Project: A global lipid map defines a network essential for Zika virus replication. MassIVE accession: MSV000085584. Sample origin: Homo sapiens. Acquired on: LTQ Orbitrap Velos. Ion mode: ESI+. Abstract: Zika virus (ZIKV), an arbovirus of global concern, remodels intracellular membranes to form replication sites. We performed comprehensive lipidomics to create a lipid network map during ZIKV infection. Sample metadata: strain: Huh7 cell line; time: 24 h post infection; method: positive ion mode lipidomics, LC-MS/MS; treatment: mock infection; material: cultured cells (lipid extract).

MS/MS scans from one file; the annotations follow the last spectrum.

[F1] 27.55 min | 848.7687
(603.534,17) [C39H71O4+],(577.518,84) [C37H69O4+],(575.503,76) [C37H67O4+],(549.487,100) [C35H65O4+],(265.252,16) [C18H33O+],(237.221,11) [C16H29O+],(135.117,9) [C10H15+],(121.101,10) [C9H13+],(109.101,12) [C8H13+],(95.085,15) [C7H11+]
[F2] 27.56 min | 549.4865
(549.487,100) [C35H65O4+ (precursor)],(237.221,14) [C16H29O+],(149.132,13) [C11H17+],(137.133,15) [C10H17+],(135.117,30) [C10H15+],(123.117,24) [C9H15+],(121.101,27) [C9H13+],(109.101,38) [C8H13+],(97.101,26) [C7H13+],(95.085,55) [C7H11+]
[F3] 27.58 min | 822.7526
(577.518,32) [C37H69O4+],(551.503,53) [C35H67O4+],(549.487,100) [C35H65O4+],(523.472,32) [C33H63O4+],(521.456,6) [C33H61O4+],(313.274,10) [C19H37O3+],(239.237,12) [C16H31O+],(123.117,7) [C9H15+],(109.101,8) [C8H13+],(95.085,11) [C7H11+]
[F4] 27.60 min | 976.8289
(677.549,69) [C45H73O4+],(629.550,56) [C41H73O4+],(603.534,100) [C39H71O4+],(339.290,64) [C21H39O3+],(135.117,65) [C10H15+],(131.085,48) [C10H11+],(121.101,82) [C9H13+],(109.101,67) [C8H13+],(95.085,92) [C7H11+],(93.070,60) [C7H9+]
[F5] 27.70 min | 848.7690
(577.518,89) [C37H69O4+],(575.503,100) [C37H67O4+],(551.503,52) [C35H67O4+],(549.487,71) [C35H65O4+],(313.274,23) [C19H37O3+],(239.237,16) [C16H31O+],(135.117,14) [C10H15+],(121.101,14) [C9H13+],(109.101,16) [C8H13+],(95.085,24) [C7H11+]
[F6] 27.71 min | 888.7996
(617.550,14) [C40H73O4+],(603.534,43) [C39H71O4+],(591.535,9) [C38H71O4+],(589.519,100) [C38H69O4+],(575.503,12) [C37H67O4+],(265.252,15) [C18H33O+],(135.117,11) [C10H15+],(121.101,9) [C9H13+],(109.101,8) [C8H13+],(95.085,11) [C7H11+]
[F7] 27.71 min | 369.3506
(369.352,100) [C27H45+ (precursor)],(259.242,8) [C19H31+],(215.179,8) [C16H23+],(175.148,9) [C13H19+],(161.132,19) [C12H17+],(149.132,8) [C11H17+],(147.117,20) [C11H15+],(135.117,15) [C10H15+],(109.101,11) [C8H13+],(95.085,7) [C7H11+]
[F8] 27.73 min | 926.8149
(653.550,42) [C43H73O4+],(627.534,100) [C41H71O4+],(603.534,64) [C39H71O4+],(577.518,73) [C37H69O4+],(339.289,34) [C21H39O3+],(265.252,31) [C18H33O+],(135.117,29) [C10H15+],(121.101,31) [C9H13+],(109.101,30) [C8H13+],(95.085,40) [C7H11+]
[F9] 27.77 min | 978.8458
(707.598,36) [C47H79O4+],(679.566,100) [C45H75O4+],(603.534,81) [C39H71O4+],(575.503,57) [C37H67O4+],(339.289,41) [C21H39O3+],(265.253,41) [C18H33O+],(135.117,47) [C10H15+],(121.101,53) [C9H13+],(109.101,39) [C8H13+],(95.085,54) [C7H11+]
[F10] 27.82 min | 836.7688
(591.536,12) [C38H71O4+],(577.519,31) [C37H69O4+],(565.519,24) [C36H69O4+],(563.503,100) [C36H67O4+],(551.504,37) [C35H67O4+],(549.487,22) [C35H65O4+],(537.488,40) [C34H65O4+],(239.237,11) [C16H31O+],(109.101,11) [C8H13+],(95.085,14) [C7H11+]
[F11] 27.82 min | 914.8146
(629.550,17) [C41H73O4+],(617.549,18) [C40H73O4+],(615.534,100) [C40H71O4+],(603.534,41) [C39H71O4+],(601.519,15) [C39H69O4+],(589.519,21) [C38H69O4+],(265.252,20) [C18H33O+],(121.101,16) [C9H13+],(109.101,18) [C8H13+],(95.085,23) [C7H11+]
[F12] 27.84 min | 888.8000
(617.550,19) [C40H73O4+],(615.535,37) [C40H71O4+],(603.535,45) [C39H71O4+],(591.535,25) [C38H71O4+],(589.520,100) [C38H69O4+],(577.519,35) [C37H69O4+],(265.253,19) [C18H33O+],(135.117,17) [C10H15+],(109.101,18) [C8H13+],(95.085,22) [C7H11+]
[F13] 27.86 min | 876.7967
(604.538,43),(603.535,41) [C39H71O4+],(579.526,11),(578.522,100),(577.518,92) [C37H69O4+],(265.253,23) [C18H33O+],(135.117,10) [C10H15+],(109.101,16) [C8H13+],(97.101,12) [C7H13+],(95.085,23) [C7H11+]
[F14] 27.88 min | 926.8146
(653.550,49) [C43H73O4+],(627.535,62) [C41H71O4+],(605.550,78) [C39H73O4+],(603.534,100) [C39H71O4+],(551.504,52) [C35H67O4+],(339.289,67) [C21H39O3+],(265.253,33) [C18H33O+],(121.101,45) [C9H13+],(109.101,40) [C8H13+],(95.085,52) [C7H11+]
[F15] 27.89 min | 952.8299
(679.566,34) [C45H75O4+],(653.550,50) [C43H73O4+],(577.519,100) [C37H69O4+],(339.289,30) [C21H39O3+],(313.273,21) [C19H37O3+],(265.253,22) [C18H33O+],(135.117,25) [C10H15+],(121.101,32) [C9H13+],(109.101,30) [C8H13+],(95.085,43) [C7H11+]
[F16] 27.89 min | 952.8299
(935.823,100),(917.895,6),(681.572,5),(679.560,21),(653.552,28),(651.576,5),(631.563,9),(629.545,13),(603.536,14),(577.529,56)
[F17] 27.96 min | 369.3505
(369.351,100) [C27H45+ (precursor)],(259.242,7) [C19H31+],(243.211,8) [C18H27+],(215.179,8) [C16H23+],(175.148,9) [C13H19+],(161.132,19) [C12H17+],(149.132,8) [C11H17+],(147.117,19) [C11H15+],(135.117,15) [C10H15+],(109.101,10) [C8H13+]
[F18] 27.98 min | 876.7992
(605.550,9) [C39H73O4+],(603.534,45) [C39H71O4+],(577.519,100) [C37H69O4+],(575.504,8) [C37H67O4+],(265.252,15) [C18H33O+],(239.237,5) [C16H31O+],(135.117,6) [C10H15+],(109.101,7) [C8H13+],(97.101,5) [C7H13+],(95.085,9) [C7H11+]
[F19] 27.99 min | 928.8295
(631.566,12) [C41H75O4+],(629.550,100) [C41H73O4+],(603.534,55) [C39H71O4+],(601.519,12) [C39H69O4+],(339.289,7) [C21H39O3+],(265.252,20) [C18H33O+],(135.117,10) [C10H15+],(121.101,11) [C9H13+],(109.101,12) [C8H13+],(95.085,16) [C7H11+]
[F20] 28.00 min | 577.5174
(577.519,100) [C37H69O4+ (precursor)],(265.252,19) [C18H33O+],(239.237,14) [C16H31O+],(135.117,23) [C10H15+],(123.117,20) [C9H15+],(121.101,23) [C9H13+],(111.117,12) [C8H15+],(109.101,41) [C8H13+],(97.101,26) [C7H13+],(95.085,54) [C7H11+]

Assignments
F1 (848.7687): triacylglycerol; TG 50:2; C53H98O6; [M+NH4]+. Only the total of carbons and double bonds is known.
F2 (549.4865): The ion is C35H65O4+. Class: Glycerolipids.
F3 (822.7526): triacylglycerol; TG 48:1; C51H96O6; [M+NH4]+.
F4 (976.8289): The ion is C63H110NO6+. Class: Glycerolipids. (p = 0.99)
F5 (848.7690): [M+NH4]+ of TG 50:2, C53H98O6 (rule-based lipid annotation).
F6 (888.7996): triacylglycerol; TG 53:3; C56H102O6; [M+NH4]+.
F7 (369.3506): The ion is C27H45+. Class: Steroids and steroid derivatives.
F8 (926.8149): triacylglycerol; TG 56:5; C59H104O6; [M+NH4]+.
F9 (978.8458): Level 3: TG 60:7 | C63H108O6 | [M+NH4]+. Sum composition; the individual chains are not resolved.
F10 (836.7688): Lipid: TG 49:1 (C52H98O6, [M+NH4]+).
F11 (914.8146): Lipid: TG 55:4 (C58H104O6, [M+NH4]+). Only the total of carbons and double bonds is known.
F12 (888.8000): [M+NH4]+ of TG 53:3, C56H102O6 (rule-based lipid annotation). Sum composition; the individual chains are not resolved.
F13 (876.7967): triacylglycerol; TG 52:2; C55H102O6; [M+NH4]+. Sum composition; the individual chains are not resolved.
F14 (926.8146): The ion is C59H108NO6+. Class: Glycerolipids.
F15 (952.8299): Lipid: TG 58:6 (C61H106O6, [M+NH4]+). Sum composition; the individual chains are not resolved.
F16 (952.8299): Lipid: TG 58:6 (C61H106O6, [M+NH4]+). Sum composition; the individual chains are not resolved.
F17 (369.3505): The ion is C27H45+. Class: Steroids and steroid derivatives. (p = 1.00)
F18 (876.7992): Lipid: TG 52:2 (C55H102O6, [M+NH4]+).
F19 (928.8295): Lipid: TG 56:4 (C59H106O6, [M+NH4]+). Only the total of carbons and double bonds is known.
F20 (577.5174): The ion is C37H69O4+. Class: Glycerolipids. (p = 1.00)
